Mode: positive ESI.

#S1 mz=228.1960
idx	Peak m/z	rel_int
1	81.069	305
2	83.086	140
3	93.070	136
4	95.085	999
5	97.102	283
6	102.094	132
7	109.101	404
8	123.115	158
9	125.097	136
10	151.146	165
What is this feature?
Composition C13H26NO2+; not identified further. (p = 0.99). RT 12.3 min.
Annotated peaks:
  81.069 = C6H9+
  83.086 = C6H11+
  93.070 = C7H9+
  95.085 = C7H11+
  97.102 = C7H13+
  109.101 = C8H13+
  125.097 = C8H13O+

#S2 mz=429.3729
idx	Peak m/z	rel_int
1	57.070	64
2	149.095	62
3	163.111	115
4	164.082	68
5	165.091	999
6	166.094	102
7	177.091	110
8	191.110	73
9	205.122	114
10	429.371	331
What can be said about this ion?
Composition C29H49O2+; not identified further. (p = 0.99). RT 12.3 min.
Annotated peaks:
  57.070 = C4H9+
  149.095 = C10H13O+
  163.111 = C11H15O+
  165.091 = C10H13O2+
  177.091 = C11H13O2+
  205.122 = C13H17O2+
  429.371 = C29H49O2+ (precursor)
Candidates, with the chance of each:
  0.12 Cc1c(C)c2c(c(C)c1O)C=CC(C)(CCCC(C)CCCC(C)CCCC(C)C)O2 as [M+H]+
  0.09 Tocopherylquinone, CC1=C(C)C(=O)C(CCC(C)(O)CCCC(C)CCCC(C)CCCC(C)C)=C(C)C1=O as [M+H-H2O]+
  0.04 Cc1c(C)c2c(c(C)c1O)CCC(C)(CCCC(C)CCCC(C)CCCC(C)(C)O)O2 as [M+H-H2O]+
  0.03 13-hydroxy-alpha-tocopherol, Cc1c(C)c2c(c(C)c1O)CCC(C)(CCCC(C)CCCC(C)CCCC(C)CO)O2 as [M+H-H2O]+
  0.72 not listed

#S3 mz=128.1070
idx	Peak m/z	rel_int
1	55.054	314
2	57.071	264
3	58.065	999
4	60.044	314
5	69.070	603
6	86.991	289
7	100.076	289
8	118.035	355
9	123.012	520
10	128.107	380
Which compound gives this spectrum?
Composition C7H14NO+; not identified further. (p = 0.93). RT 12.8 min.
Annotated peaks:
  55.054 = C4H7+ (loss of C3H7NO)
  58.065 = C3H8N+ (loss of C4H6O)
  60.044 = C2H6NO+ (loss of C5H8)
  69.070 = C5H9+ (loss of C2H5NO)
  100.076 = C5H10NO+ (loss of C2H4)
  128.107 = C7H14NO+ (precursor)

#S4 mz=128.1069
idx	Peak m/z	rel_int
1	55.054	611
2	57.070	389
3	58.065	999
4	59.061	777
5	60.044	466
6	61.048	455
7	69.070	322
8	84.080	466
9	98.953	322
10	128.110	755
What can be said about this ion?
Composition C7H14NO+; not identified further. (p = 0.94). RT 13.0 min.
Annotated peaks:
  55.054 = C4H7+ (loss of C3H7NO)
  57.070 = C4H9+ (loss of C3H5NO)
  58.065 = C3H8N+ (loss of C4H6O)
  60.044 = C2H6NO+ (loss of C5H8)
  69.070 = C5H9+ (loss of C2H5NO)
  84.080 = C5H10N+ (loss of C2H4O)

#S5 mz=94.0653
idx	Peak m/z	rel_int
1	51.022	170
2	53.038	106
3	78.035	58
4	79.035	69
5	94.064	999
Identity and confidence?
Composition C6H8N+; not identified further. (p = 1.00). RT 13.3 min.
Annotated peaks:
  51.022 = C4H3+ (loss of C2H5N)
  53.038 = C4H5+ (loss of C2H3N)
  78.035 = C5H4N+ (loss of CH4)
  94.064 = C6H8N+ (precursor)

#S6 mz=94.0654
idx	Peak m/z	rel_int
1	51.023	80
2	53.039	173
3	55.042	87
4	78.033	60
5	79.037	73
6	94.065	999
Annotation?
Composition C6H8N+; not identified further. (p = 0.97). RT 13.6 min.
Annotated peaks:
  51.023 = C4H3+ (loss of C2H5N)
  53.039 = C4H5+ (loss of C2H3N)
  78.033 = C5H4N+ (loss of CH4)
  94.065 = C6H8N+ (precursor)

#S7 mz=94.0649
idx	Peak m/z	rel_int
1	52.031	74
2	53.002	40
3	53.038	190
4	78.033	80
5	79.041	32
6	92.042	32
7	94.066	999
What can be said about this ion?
Composition C6H8N+; not identified further. (p = 1.00). RT 13.6 min.
Annotated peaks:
  53.038 = C4H5+ (loss of C2H3N)
  78.033 = C5H4N+ (loss of CH4)
  79.041 = C5H5N+•
  94.066 = C6H8N+ (precursor)

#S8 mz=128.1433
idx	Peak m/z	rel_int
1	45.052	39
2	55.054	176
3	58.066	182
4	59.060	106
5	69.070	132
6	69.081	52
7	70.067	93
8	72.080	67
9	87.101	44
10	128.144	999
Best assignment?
Likely formula C8H17N ([M+H]+, ion C8H18N+). (p = 0.92). RT 13.6 min.
Annotated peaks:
  55.054 = C4H7+ (loss of C4H11N)
  58.066 = C3H8N+ (loss of C5H10)
  69.070 = C5H9+ (loss of C3H9N)
  72.080 = C4H10N+ (loss of C4H8)
  128.144 = C8H18N+ (precursor)

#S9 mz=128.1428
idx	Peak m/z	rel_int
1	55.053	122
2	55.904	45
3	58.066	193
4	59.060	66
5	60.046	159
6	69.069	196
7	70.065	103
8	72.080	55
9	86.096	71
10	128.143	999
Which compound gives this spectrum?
Likely formula C8H17N ([M+H]+, ion C8H18N+). (p = 0.93). RT 14.2 min.
Annotated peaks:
  55.053 = C4H7+ (loss of C4H11N)
  58.066 = C3H8N+ (loss of C5H10)
  69.069 = C5H9+ (loss of C3H9N)
  70.065 = C4H8N+ (loss of C4H10)
  72.080 = C4H10N+ (loss of C4H8)
  86.096 = C5H12N+ (loss of C3H6)
  128.143 = C8H18N+ (precursor)

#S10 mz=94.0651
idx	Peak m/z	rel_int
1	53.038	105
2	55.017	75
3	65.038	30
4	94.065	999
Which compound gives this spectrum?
Composition C6H8N+; not identified further. (p = 0.99). RT 14.4 min.
Annotated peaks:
  53.038 = C4H5+ (loss of C2H3N)
  65.038 = C5H5+ (loss of CH3N)
  94.065 = C6H8N+ (precursor)

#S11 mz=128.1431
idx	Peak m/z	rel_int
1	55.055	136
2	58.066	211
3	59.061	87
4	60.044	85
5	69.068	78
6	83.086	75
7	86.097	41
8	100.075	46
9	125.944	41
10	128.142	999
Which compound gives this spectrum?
Likely formula C8H17N ([M+H]+, ion C8H18N+). (p = 0.93). RT 14.4 min.
Annotated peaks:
  55.055 = C4H7+ (loss of C4H11N)
  58.066 = C3H8N+ (loss of C5H10)
  83.086 = C6H11+ (loss of C2H7N)
  86.097 = C5H12N+ (loss of C3H6)
  128.142 = C8H18N+ (precursor)

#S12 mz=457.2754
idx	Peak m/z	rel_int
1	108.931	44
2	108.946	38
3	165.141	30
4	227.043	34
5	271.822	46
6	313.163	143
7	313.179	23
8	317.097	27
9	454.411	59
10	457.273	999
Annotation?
Not annotated. RT 14.5 min.

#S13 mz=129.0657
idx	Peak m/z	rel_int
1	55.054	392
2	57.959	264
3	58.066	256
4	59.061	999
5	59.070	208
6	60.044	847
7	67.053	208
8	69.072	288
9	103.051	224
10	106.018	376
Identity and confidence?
Likely formula C5H8N2O2 ([M+H]+, ion C5H9N2O2+). (p = 0.91). RT 14.5 min.
Annotated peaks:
  55.054 = C4H7+ (loss of CH2N2O2)
  58.066 = C3H8N+ (loss of C2HNO2)
  59.061 = C2H7N2+ (loss of C3H2O2)
  60.044 = C2H6NO+ (loss of C3H3NO)
  103.051 = C3H7N2O2+ (loss of C2H2)

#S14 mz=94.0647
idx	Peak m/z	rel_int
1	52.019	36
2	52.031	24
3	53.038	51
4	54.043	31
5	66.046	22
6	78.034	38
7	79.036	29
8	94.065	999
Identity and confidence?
Composition C6H8N+; not identified further. (p = 1.00). RT 14.5 min.
Annotated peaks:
  52.019 = C3H2N+ (loss of C3H6)
  53.038 = C4H5+ (loss of C2H3N)
  78.034 = C5H4N+ (loss of CH4)
  94.065 = C6H8N+ (precursor)

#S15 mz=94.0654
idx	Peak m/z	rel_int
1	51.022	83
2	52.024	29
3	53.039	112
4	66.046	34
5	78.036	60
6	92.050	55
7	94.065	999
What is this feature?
Composition C6H8N+; not identified further. Class: Pyridines and derivatives. (p = 1.00). RT 15.0 min.
Annotated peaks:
  51.022 = C4H3+ (loss of C2H5N)
  53.039 = C4H5+ (loss of C2H3N)
  94.065 = C6H8N+ (precursor)

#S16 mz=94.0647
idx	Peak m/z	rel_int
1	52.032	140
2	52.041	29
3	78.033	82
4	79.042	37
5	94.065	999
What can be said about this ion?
Likely formula C6H7N ([M+H]+, ion C6H8N+). (p = 0.98). RT 15.2 min.
Annotated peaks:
  78.033 = C5H4N+ (loss of CH4)
  79.042 = C5H5N+•
  94.065 = C6H8N+ (precursor)
Candidates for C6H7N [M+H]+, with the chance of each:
  0.41 2-Methylpyridine, Cc1ccccn1
  0.11 Aniline, Nc1ccccc1
  0.11 4-Methylpyridine, Cc1ccncc1
  0.37 not listed

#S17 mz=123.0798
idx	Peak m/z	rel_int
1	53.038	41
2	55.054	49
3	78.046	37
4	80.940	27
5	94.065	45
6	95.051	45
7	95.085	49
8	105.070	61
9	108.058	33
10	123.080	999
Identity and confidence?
Composition C8H11O+; not identified further. (p = 0.97). RT 15.2 min.
Annotated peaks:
  53.038 = C4H5+ (loss of C4H6O)
  55.054 = C4H7+ (loss of C4H4O)
  78.046 = C6H6+•
  95.085 = C7H11+ (loss of CO)
  105.070 = C8H9+ (loss of H2O)
  123.080 = C8H11O+ (precursor)
Candidates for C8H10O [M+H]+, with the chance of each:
  0.04 2,5-dimethylcyclohexa-2,4-dien-1-one, CC1=CC=C(C)C(=O)C1
  0.04 5-propylidenecyclopent-2-en-1-one, CCC=C1CC=CC1=O
  0.04 2,3-dimethylphenol, Cc1cccc(O)c1C
  0.04 2-methylcyclohexa-1,4-diene-1-carbaldehyde, CC1=C(C=O)CC=CC1
  0.84 not listed

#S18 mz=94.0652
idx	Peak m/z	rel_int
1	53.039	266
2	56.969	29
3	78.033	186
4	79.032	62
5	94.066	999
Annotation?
Composition C6H8N+; not identified further. (p = 1.00). RT 15.5 min.
Annotated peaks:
  53.039 = C4H5+ (loss of C2H3N)
  78.033 = C5H4N+ (loss of CH4)
  94.066 = C6H8N+ (precursor)

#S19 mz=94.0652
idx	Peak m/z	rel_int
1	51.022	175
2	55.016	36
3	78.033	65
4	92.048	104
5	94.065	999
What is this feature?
Likely formula C6H7N ([M+H]+, ion C6H8N+). (p = 0.98). RT 15.6 min.
Annotated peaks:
  51.022 = C4H3+ (loss of C2H5N)
  78.033 = C5H4N+ (loss of CH4)
  94.065 = C6H8N+ (precursor)
Candidates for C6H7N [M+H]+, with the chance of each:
  0.43 Aniline, Nc1ccccc1
  0.18 3-Methylpyridine, Cc1cccnc1
  0.15 4-Methylpyridine, Cc1ccncc1
  0.14 2-Methylpyridine, Cc1ccccn1
  0.10 not listed

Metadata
Organism: Dictyotales
Acquired on: UHPLC-ESI-MS qTof
Preparation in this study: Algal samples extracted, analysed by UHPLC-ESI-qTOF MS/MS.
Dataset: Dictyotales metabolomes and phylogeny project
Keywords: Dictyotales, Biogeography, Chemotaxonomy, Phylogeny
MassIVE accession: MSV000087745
